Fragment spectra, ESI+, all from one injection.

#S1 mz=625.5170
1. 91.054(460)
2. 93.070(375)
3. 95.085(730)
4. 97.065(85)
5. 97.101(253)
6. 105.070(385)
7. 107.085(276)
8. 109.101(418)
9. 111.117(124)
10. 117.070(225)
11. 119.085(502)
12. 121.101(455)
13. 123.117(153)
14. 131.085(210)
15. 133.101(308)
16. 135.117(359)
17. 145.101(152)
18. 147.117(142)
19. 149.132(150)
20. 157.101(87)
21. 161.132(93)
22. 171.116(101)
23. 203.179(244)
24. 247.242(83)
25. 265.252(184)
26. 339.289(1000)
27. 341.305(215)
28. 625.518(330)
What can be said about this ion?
C41H69O4+; most likely C41H70O5 as [M+H-H2O]+. No structure assigned. Class: Glycerolipids. Estimated probability 0.98. Observed at 2793 s.
Peak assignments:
- 91.054: C7H7+
- 93.070: C7H9+
- 95.085: C7H11+
- 97.065: C6H9O+
- 97.101: C7H13+
- 105.070: C8H9+
- 107.085: C8H11+
- 109.101: C8H13+
- 111.117: C8H15+
- 117.070: C9H9+
- 119.085: C9H11+
- 121.101: C9H13+
- 123.117: C9H15+
- 131.085: C10H11+
- 133.101: C10H13+
- 135.117: C10H15+
- 145.101: C11H13+
- 147.117: C11H15+
- 149.132: C11H17+
- 157.101: C12H13+
- 161.132: C12H17+
- 171.116: C13H15+
- 203.179: C15H23+
- 247.242: C18H31+
- 265.252: C18H33O+
- 339.289: C21H39O3+
- 341.305: C21H41O3+
- 625.518: C41H69O4+ precursor

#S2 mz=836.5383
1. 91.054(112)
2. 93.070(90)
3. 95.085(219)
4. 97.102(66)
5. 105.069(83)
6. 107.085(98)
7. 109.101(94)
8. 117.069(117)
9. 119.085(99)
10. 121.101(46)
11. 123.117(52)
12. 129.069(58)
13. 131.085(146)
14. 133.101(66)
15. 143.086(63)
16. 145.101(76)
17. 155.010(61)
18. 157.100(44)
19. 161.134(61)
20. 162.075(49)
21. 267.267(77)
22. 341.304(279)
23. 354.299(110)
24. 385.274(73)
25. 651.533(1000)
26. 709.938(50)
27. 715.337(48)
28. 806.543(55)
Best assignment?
Lipid: PS 40:6 (C46H78NO10P, [M+H]+). Observed at 3021 s.
Peak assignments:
- 91.054: C7H7+
- 93.070: C7H9+
- 95.085: C7H11+
- 97.102: C7H13+
- 105.069: C8H9+
- 107.085: C8H11+
- 109.101: C8H13+
- 117.069: C9H9+
- 119.085: C9H11+
- 121.101: C9H13+
- 123.117: C9H15+
- 129.069: C10H9+
- 131.085: C10H11+
- 133.101: C10H13+
- 143.086: C11H11+
- 145.101: C11H13+
- 155.010: C3H8O5P+
- 267.267: C18H35O+
- 341.304: C21H41O3+
- 354.299: C21H40NO3+
- 385.274: C25H37O3+

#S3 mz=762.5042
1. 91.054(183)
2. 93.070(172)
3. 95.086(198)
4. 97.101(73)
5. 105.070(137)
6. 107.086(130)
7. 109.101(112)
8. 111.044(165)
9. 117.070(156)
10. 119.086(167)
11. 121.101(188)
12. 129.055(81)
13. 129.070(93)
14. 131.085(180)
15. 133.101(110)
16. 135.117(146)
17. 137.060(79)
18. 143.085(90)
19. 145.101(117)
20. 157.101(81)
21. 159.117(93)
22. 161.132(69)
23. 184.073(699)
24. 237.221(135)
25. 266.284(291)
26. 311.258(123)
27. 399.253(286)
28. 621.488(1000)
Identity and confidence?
Composition C43H73NO8P+; not identified further. Class: Glycerophospholipids. Estimated probability 1.00. Observed at 2841 s.
Peak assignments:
- 91.054: C7H7+
- 93.070: C7H9+
- 95.086: C7H11+
- 97.101: C7H13+
- 105.070: C8H9+
- 107.086: C8H11+
- 109.101: C8H13+
- 111.044: C6H7O2+
- 117.070: C9H9+
- 119.086: C9H11+
- 121.101: C9H13+
- 129.055: C6H9O3+
- 129.070: C10H9+
- 131.085: C10H11+
- 133.101: C10H13+
- 135.117: C10H15+
- 137.060: C8H9O2+
- 143.085: C11H11+
- 145.101: C11H13+
- 157.101: C12H13+
- 159.117: C12H15+
- 161.132: C12H17+
- 184.073: C5H15NO4P+
- 237.221: C16H29O+
- 266.284: C18H36N+
- 311.258: C19H35O3+
- 399.253: C25H35O4+
- 621.488: C41H65O4+

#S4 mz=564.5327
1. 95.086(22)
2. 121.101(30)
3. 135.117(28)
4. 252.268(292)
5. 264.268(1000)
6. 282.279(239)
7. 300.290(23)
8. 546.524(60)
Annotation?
Head-group and chain ions give ceramide: Cer 18:1;O2/18:1, C36H69NO3, [M+H]+. Observed at 2806 s.
Peak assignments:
- 252.268: C17H34N+
- 264.268: C18H34N+
- 282.279: C18H36NO+
- 546.524: C36H68NO2+ (H2O lost)

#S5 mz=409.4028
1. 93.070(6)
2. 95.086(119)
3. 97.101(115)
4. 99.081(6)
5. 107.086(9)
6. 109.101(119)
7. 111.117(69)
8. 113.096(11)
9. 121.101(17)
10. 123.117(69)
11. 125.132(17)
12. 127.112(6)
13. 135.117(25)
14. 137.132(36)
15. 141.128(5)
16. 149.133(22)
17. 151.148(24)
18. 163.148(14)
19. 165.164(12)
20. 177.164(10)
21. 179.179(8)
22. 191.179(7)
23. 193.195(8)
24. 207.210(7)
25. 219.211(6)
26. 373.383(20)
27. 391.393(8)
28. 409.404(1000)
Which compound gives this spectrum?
C27H53O2+; most likely C27H52O2 as [M+H]+. No structure assigned. Estimated probability 0.93. Observed at 2772 s.
Peak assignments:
- 93.070: C7H9+
- 95.086: C7H11+
- 97.101: C7H13+
- 99.081: C6H11O+
- 107.086: C8H11+
- 109.101: C8H13+
- 111.117: C8H15+
- 113.096: C7H13O+
- 121.101: C9H13+
- 123.117: C9H15+
- 125.132: C9H17+
- 127.112: C8H15O+
- 135.117: C10H15+
- 137.132: C10H17+
- 141.128: C9H17O+
- 149.133: C11H17+
- 151.148: C11H19+
- 163.148: C12H19+
- 165.164: C12H21+
- 177.164: C13H21+
- 179.179: C13H23+
- 191.179: C14H23+
- 193.195: C14H25+
- 207.210: C15H27+
- 219.211: C16H27+
- 373.383: C27H49+ (2 H2O lost)
- 391.393: C27H51O+ (H2O lost)
- 409.404: C27H53O2+ precursor

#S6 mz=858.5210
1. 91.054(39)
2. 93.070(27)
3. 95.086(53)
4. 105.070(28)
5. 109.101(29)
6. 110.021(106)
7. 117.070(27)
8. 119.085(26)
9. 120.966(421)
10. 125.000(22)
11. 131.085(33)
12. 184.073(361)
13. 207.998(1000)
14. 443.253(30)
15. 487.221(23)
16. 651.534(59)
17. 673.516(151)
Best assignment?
C46H78NNaO10P+; most likely C46H78NO10P as [M+Na]+. No structure assigned. Class: Glycerophospholipids. Estimated probability 0.97. Observed at 3043 s.
Peak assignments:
- 95.086: C7H11+
- 110.021: C3H5NNaO2+
- 207.998: C3H8NNaO6P+

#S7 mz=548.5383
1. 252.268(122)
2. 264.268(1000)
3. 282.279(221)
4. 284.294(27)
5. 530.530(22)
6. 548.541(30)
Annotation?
Level 3: Cer 18:1;O2/18:0 | C36H71NO3 | [M+H-H2O]+. Observed at 2870 s.
Peak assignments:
- 252.268: C17H34N+
- 264.268: C18H34N+
- 282.279: C18H36NO+
- 548.541: C36H70NO2+ precursor

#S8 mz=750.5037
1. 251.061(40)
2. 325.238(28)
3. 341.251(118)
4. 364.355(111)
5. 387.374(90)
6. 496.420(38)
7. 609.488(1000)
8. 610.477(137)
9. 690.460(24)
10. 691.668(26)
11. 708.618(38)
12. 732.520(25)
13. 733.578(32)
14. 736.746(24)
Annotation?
Fragments are those of a phosphatidylethanolamine. Mass fits PE 37:6, C42H72NO8P, as [M+H]+. Sum composition; the individual chains are not resolved. Observed at 2774 s.
Peak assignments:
- 609.488: C40H65O4+

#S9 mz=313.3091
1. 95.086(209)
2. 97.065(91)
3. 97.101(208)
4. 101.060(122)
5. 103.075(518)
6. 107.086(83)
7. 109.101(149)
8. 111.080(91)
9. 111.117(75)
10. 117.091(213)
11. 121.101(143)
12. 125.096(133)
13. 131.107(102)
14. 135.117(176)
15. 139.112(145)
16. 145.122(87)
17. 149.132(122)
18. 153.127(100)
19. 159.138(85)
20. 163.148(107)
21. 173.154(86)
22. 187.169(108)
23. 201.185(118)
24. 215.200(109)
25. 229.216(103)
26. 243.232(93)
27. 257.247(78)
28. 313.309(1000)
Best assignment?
Composition C20H41O2+; not identified further. Class: Fatty Acyls. Estimated probability 1.00. Observed at 2885 s.
Peak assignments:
- 95.086: C7H11+
- 97.065: C6H9O+
- 97.101: C7H13+
- 101.060: C5H9O2+
- 103.075: C5H11O2+
- 107.086: C8H11+
- 109.101: C8H13+
- 111.080: C7H11O+
- 111.117: C8H15+
- 117.091: C6H13O2+
- 121.101: C9H13+
- 125.096: C8H13O+
- 131.107: C7H15O2+
- 135.117: C10H15+
- 139.112: C9H15O+
- 145.122: C8H17O2+
- 149.132: C11H17+
- 153.127: C10H17O+
- 159.138: C9H19O2+
- 163.148: C12H19+
- 173.154: C10H21O2+
- 187.169: C11H23O2+
- 201.185: C12H25O2+
- 215.200: C13H27O2+ (C7H14 lost)
- 229.216: C14H29O2+ (C6H12 lost)
- 243.232: C15H31O2+ (C5H10 lost)
- 257.247: C16H33O2+ (C4H8 lost)
- 313.309: C20H41O2+ precursor

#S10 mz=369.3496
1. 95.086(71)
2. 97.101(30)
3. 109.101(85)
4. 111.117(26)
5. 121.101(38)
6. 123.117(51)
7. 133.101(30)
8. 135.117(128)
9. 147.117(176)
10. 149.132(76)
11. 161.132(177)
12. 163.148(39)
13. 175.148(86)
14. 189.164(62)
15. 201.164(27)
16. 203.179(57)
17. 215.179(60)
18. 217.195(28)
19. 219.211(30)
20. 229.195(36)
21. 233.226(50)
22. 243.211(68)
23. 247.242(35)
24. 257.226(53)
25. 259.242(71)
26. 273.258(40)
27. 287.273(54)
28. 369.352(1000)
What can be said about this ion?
Composition C27H45+; not identified further. Class: Steroids and steroid derivatives. Estimated probability 1.00. Observed at 3035 s.
Peak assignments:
- 95.086: C7H11+
- 97.101: C7H13+
- 109.101: C8H13+
- 111.117: C8H15+
- 121.101: C9H13+
- 123.117: C9H15+
- 133.101: C10H13+
- 135.117: C10H15+
- 147.117: C11H15+
- 149.132: C11H17+
- 161.132: C12H17+
- 163.148: C12H19+
- 175.148: C13H19+
- 189.164: C14H21+
- 201.164: C15H21+
- 203.179: C15H23+
- 215.179: C16H23+
- 217.195: C16H25+
- 219.211: C16H27+
- 229.195: C17H25+
- 233.226: C17H29+
- 243.211: C18H27+
- 247.242: C18H31+
- 257.226: C19H29+
- 259.242: C19H31+
- 273.258: C20H33+ (C7H12 lost)
- 287.273: C21H35+ (C6H10 lost)
- 369.352: C27H45+ precursor

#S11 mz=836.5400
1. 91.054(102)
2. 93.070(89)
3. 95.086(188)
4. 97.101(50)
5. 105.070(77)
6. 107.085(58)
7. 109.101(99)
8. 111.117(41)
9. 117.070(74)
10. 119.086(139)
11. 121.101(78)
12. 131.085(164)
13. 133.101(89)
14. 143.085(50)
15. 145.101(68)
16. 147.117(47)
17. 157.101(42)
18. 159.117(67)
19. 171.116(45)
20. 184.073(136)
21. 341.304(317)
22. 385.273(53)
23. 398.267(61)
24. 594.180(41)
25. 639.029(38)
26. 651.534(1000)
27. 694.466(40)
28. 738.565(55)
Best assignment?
PS 40:6, C46H78NO10P, [M+H]+; phosphatidylserine by its class-specific fragments. Observed at 2899 s.
Peak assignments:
- 91.054: C7H7+
- 93.070: C7H9+
- 95.086: C7H11+
- 97.101: C7H13+
- 105.070: C8H9+
- 107.085: C8H11+
- 109.101: C8H13+
- 111.117: C8H15+
- 117.070: C9H9+
- 119.086: C9H11+
- 121.101: C9H13+
- 131.085: C10H11+
- 133.101: C10H13+
- 143.085: C11H11+
- 145.101: C11H13+
- 147.117: C11H15+
- 157.101: C12H13+
- 159.117: C12H15+
- 171.116: C13H15+
- 341.304: C21H41O3+
- 385.273: C25H37O3+
- 398.267: C18H41NO6P+
- 694.466: C35H69NO10P+
- 738.565: C46H76NO6+ (H3PO4 lost)

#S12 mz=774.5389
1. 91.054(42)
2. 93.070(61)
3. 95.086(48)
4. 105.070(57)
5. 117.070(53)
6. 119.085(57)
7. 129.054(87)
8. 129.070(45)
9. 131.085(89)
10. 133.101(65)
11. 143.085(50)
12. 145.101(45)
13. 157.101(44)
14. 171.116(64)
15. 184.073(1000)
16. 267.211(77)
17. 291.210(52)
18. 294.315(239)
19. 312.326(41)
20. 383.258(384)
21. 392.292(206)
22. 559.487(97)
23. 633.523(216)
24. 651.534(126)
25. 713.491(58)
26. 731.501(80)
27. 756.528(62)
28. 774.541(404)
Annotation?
Composition C45H77NO7P+; not identified further. Class: Glycerophospholipids. Estimated probability 0.99. Observed at 2784 s.
Peak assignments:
- 91.054: C7H7+
- 93.070: C7H9+
- 95.086: C7H11+
- 105.070: C8H9+
- 117.070: C9H9+
- 119.085: C9H11+
- 129.054: C6H9O3+
- 129.070: C10H9+
- 131.085: C10H11+
- 133.101: C10H13+
- 143.085: C11H11+
- 145.101: C11H13+
- 157.101: C12H13+
- 171.116: C13H15+
- 184.073: C5H15NO4P+
- 267.211: C20H27+
- 291.210: C22H27+
- 294.315: C20H40N+
- 312.326: C20H42NO+
- 383.258: C25H35O3+
- 392.292: C20H43NO4P+
- 633.523: C43H69O3+
- 651.534: C43H71O4+
- 713.491: C43H70O6P+ (C2H7NO lost)
- 731.501: C43H72O7P+ (C2H5N lost)
- 774.541: C45H77NO7P+ precursor

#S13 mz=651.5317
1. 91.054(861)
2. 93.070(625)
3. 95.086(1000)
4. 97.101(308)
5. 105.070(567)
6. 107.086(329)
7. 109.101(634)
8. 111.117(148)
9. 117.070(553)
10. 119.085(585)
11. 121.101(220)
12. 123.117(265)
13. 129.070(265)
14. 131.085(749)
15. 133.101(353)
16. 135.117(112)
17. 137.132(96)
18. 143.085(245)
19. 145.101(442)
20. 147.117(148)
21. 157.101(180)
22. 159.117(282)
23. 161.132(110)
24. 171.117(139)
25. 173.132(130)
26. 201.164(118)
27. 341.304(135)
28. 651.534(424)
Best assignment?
Composition C43H71O4+; not identified further. Class: Glycerolipids. Estimated probability 0.97. Observed at 3018 s.
Peak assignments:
- 91.054: C7H7+
- 93.070: C7H9+
- 95.086: C7H11+
- 97.101: C7H13+
- 105.070: C8H9+
- 107.086: C8H11+
- 109.101: C8H13+
- 111.117: C8H15+
- 117.070: C9H9+
- 119.085: C9H11+
- 121.101: C9H13+
- 123.117: C9H15+
- 129.070: C10H9+
- 131.085: C10H11+
- 133.101: C10H13+
- 135.117: C10H15+
- 137.132: C10H17+
- 143.085: C11H11+
- 145.101: C11H13+
- 147.117: C11H15+
- 157.101: C12H13+
- 159.117: C12H15+
- 161.132: C12H17+
- 171.117: C13H15+
- 173.132: C13H17+
- 201.164: C15H21+
- 341.304: C21H41O3+
- 651.534: C43H71O4+ precursor

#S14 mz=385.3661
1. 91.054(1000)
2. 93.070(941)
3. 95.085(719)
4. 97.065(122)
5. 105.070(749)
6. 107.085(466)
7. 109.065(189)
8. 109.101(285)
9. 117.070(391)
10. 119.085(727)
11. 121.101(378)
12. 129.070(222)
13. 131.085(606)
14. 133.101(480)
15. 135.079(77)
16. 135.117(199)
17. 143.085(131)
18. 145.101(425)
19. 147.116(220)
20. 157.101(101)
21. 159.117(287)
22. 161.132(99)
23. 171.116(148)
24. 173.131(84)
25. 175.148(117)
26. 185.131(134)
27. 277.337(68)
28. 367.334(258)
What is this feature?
Best ion formula, uncertain: C24H49O3+. This ion alone may not settle the call. Estimated probability 0.88. Observed at 2884 s.
Peak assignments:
- 91.054: C7H7+
- 93.070: C7H9+
- 95.085: C7H11+
- 97.065: C6H9O+
- 105.070: C8H9+
- 107.085: C8H11+
- 109.065: C7H9O+
- 109.101: C8H13+
- 119.085: C9H11+
- 121.101: C9H13+
- 133.101: C10H13+
- 135.117: C10H15+
- 147.116: C11H15+
- 161.132: C12H17+
- 175.148: C13H19+

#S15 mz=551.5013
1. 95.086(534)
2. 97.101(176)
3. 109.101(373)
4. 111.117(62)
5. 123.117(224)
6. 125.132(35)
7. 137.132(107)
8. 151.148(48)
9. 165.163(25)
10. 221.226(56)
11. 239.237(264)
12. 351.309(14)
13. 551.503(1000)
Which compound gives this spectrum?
Composition C35H67O4+; not identified further. Class: Glycerolipids. Estimated probability 1.00. Observed at 2912 s.
Peak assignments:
- 95.086: C7H11+
- 97.101: C7H13+
- 109.101: C8H13+
- 111.117: C8H15+
- 123.117: C9H15+
- 125.132: C9H17+
- 137.132: C10H17+
- 151.148: C11H19+
- 165.163: C12H21+
- 221.226: C16H29+
- 239.237: C16H31O+
- 551.503: C35H67O4+ precursor

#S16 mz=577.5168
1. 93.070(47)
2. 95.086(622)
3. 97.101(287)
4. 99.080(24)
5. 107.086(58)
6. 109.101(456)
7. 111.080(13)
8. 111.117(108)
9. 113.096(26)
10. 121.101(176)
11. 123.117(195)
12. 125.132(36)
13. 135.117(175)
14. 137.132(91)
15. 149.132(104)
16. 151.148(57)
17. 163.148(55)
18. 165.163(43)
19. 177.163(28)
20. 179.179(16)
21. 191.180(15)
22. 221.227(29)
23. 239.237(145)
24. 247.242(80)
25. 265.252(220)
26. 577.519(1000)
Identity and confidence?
Composition C37H69O4+; not identified further. Class: Glycerolipids. Estimated probability 1.00. Observed at 2945 s.
Peak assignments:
- 93.070: C7H9+
- 95.086: C7H11+
- 97.101: C7H13+
- 107.086: C8H11+
- 109.101: C8H13+
- 111.117: C8H15+
- 113.096: C7H13O+
- 121.101: C9H13+
- 123.117: C9H15+
- 125.132: C9H17+
- 135.117: C10H15+
- 137.132: C10H17+
- 149.132: C11H17+
- 151.148: C11H19+
- 163.148: C12H19+
- 165.163: C12H21+
- 177.163: C13H21+
- 221.227: C16H29+
- 239.237: C16H31O+
- 247.242: C18H31+
- 265.252: C18H33O+
- 577.519: C37H69O4+ precursor

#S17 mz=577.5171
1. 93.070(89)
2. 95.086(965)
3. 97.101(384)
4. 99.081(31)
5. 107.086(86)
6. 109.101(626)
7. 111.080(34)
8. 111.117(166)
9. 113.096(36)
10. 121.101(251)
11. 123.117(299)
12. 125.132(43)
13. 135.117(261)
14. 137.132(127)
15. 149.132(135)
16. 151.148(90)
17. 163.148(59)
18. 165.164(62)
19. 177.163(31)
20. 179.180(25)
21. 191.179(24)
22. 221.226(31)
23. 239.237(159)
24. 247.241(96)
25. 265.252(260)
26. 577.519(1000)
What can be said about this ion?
Composition C37H69O4+; not identified further. Class: Glycerolipids. Estimated probability 1.00. Observed at 2881 s.
Peak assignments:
- 93.070: C7H9+
- 95.086: C7H11+
- 97.101: C7H13+
- 107.086: C8H11+
- 109.101: C8H13+
- 111.117: C8H15+
- 121.101: C9H13+
- 123.117: C9H15+
- 125.132: C9H17+
- 135.117: C10H15+
- 137.132: C10H17+
- 149.132: C11H17+
- 151.148: C11H19+
- 163.148: C12H19+
- 165.164: C12H21+
- 239.237: C16H31O+
- 247.241: C18H31+
- 265.252: C18H33O+
- 577.519: C37H69O4+ precursor

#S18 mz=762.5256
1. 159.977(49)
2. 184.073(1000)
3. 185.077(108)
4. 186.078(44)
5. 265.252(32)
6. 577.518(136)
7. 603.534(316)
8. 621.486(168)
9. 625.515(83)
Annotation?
C40H77NO10P+; most likely C40H76NO10P as [M+H]+. No structure assigned. Class: Glycerophospholipids. Estimated probability 0.95. Observed at 3040 s.
Peak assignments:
- 184.073: C5H15NO4P+
- 577.518: C37H69O4+
- 603.534: C39H71O4+
- 621.486: C34H70O7P+
- 625.515: C34H74O7P+

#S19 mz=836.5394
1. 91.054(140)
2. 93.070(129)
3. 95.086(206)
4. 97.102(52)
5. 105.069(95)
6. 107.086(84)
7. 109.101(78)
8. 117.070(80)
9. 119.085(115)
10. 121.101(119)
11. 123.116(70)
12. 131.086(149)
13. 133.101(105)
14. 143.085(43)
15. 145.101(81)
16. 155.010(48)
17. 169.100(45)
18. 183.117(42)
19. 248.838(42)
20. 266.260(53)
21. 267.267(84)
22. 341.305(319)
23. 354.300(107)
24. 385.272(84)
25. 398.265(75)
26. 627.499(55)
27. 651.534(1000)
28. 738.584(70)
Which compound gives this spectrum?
[M+H]+ of PS 40:6, C46H78NO10P (rule-based lipid annotation). Observed at 2960 s.
Peak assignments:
- 91.054: C7H7+
- 93.070: C7H9+
- 95.086: C7H11+
- 97.102: C7H13+
- 105.069: C8H9+
- 107.086: C8H11+
- 109.101: C8H13+
- 117.070: C9H9+
- 119.085: C9H11+
- 121.101: C9H13+
- 123.116: C9H15+
- 131.086: C10H11+
- 133.101: C10H13+
- 143.085: C11H11+
- 145.101: C11H13+
- 155.010: C3H8O5P+
- 169.100: C6H18O3P+
- 183.117: C14H15+
- 267.267: C18H35O+
- 341.305: C21H41O3+
- 354.300: C21H40NO3+
- 398.265: C18H41NO6P+
- 627.499: C40H67O5+

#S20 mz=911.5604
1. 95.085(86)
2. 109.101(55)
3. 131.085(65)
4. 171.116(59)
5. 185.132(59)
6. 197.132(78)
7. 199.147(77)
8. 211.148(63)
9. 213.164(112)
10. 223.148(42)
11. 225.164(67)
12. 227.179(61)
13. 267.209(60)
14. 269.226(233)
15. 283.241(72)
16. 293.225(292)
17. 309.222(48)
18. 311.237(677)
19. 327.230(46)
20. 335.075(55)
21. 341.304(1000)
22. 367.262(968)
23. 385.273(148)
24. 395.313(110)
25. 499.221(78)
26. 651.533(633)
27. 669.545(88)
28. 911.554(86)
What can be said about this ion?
C49H84O13P+; most likely C49H83O13P as [M+H]+. No structure assigned. Class: Glycerophospholipids. Estimated probability 0.93. Observed at 2900 s.
Peak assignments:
- 95.085: C7H11+
- 109.101: C8H13+
- 131.085: C10H11+
- 171.116: C13H15+
- 185.132: C14H17+
- 197.132: C15H17+
- 199.147: C15H19+
- 211.148: C16H19+
- 213.164: C16H21+
- 223.148: C17H19+
- 225.164: C17H21+
- 227.179: C17H23+
- 267.209: C13H32O3P+
- 269.226: C20H29+
- 283.241: C21H31+
- 309.222: C22H29O+
- 311.237: C22H31O+
- 341.304: C21H41O3+
- 367.262: C25H35O2+
- 385.273: C25H37O3+
- 911.554: C49H84O13P+ precursor

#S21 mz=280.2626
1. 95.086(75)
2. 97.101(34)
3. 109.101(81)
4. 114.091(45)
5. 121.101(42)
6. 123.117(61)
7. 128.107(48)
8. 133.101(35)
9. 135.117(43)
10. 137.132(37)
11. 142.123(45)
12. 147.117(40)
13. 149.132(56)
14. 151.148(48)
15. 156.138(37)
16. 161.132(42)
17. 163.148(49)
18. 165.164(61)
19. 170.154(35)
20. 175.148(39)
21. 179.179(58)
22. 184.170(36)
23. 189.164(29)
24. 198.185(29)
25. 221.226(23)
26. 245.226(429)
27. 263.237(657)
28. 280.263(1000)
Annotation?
Composition C18H34NO+; not identified further. Estimated probability 1.00. Observed at 2745 s.
Peak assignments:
- 95.086: C7H11+
- 97.101: C7H13+
- 109.101: C8H13+
- 114.091: C6H12NO+
- 121.101: C9H13+
- 123.117: C9H15+
- 128.107: C7H14NO+
- 133.101: C10H13+
- 135.117: C10H15+
- 137.132: C10H17+
- 142.123: C8H16NO+
- 147.117: C11H15+
- 149.132: C11H17+
- 151.148: C11H19+
- 156.138: C9H18NO+
- 163.148: C12H19+
- 165.164: C12H21+
- 170.154: C10H20NO+
- 179.179: C13H23+
- 184.170: C11H22NO+ (C7H12 lost)
- 198.185: C12H24NO+ (C6H10 lost)
- 245.226: C18H29+ (H2O + NH3 lost)
- 263.237: C18H31O+ (NH3 lost)
- 280.263: C18H34NO+ precursor

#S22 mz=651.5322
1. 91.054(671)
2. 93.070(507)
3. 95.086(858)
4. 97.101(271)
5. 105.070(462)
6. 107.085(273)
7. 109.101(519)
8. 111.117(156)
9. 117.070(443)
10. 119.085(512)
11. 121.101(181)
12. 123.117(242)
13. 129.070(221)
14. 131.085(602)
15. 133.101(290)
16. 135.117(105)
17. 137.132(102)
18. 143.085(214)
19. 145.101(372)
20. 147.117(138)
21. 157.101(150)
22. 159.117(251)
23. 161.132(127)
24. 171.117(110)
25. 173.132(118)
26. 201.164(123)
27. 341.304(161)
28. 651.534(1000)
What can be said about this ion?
Composition C43H71O4+; not identified further. Estimated probability 0.97. Observed at 2956 s.
Peak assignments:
- 91.054: C7H7+
- 93.070: C7H9+
- 95.086: C7H11+
- 97.101: C7H13+
- 105.070: C8H9+
- 107.085: C8H11+
- 109.101: C8H13+
- 111.117: C8H15+
- 117.070: C9H9+
- 119.085: C9H11+
- 121.101: C9H13+
- 123.117: C9H15+
- 129.070: C10H9+
- 131.085: C10H11+
- 133.101: C10H13+
- 135.117: C10H15+
- 137.132: C10H17+
- 143.085: C11H11+
- 145.101: C11H13+
- 147.117: C11H15+
- 157.101: C12H13+
- 159.117: C12H15+
- 161.132: C12H17+
- 171.117: C13H15+
- 173.132: C13H17+
- 201.164: C15H21+
- 341.304: C21H41O3+
- 651.534: C43H71O4+ precursor

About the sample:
Species: Mus musculus
MS platform: LTQ Orbitrap Velos
Time: 6 days
Method: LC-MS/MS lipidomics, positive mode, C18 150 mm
Strain: C57BL/6J
Material: brain cortex
Extract: MPLEx chloroform/methanol, lipid phase
Treatment: West Nile virus E218A mutant
Dataset: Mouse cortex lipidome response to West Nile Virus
Keywords: omics, lipidomics, WNV
MassIVE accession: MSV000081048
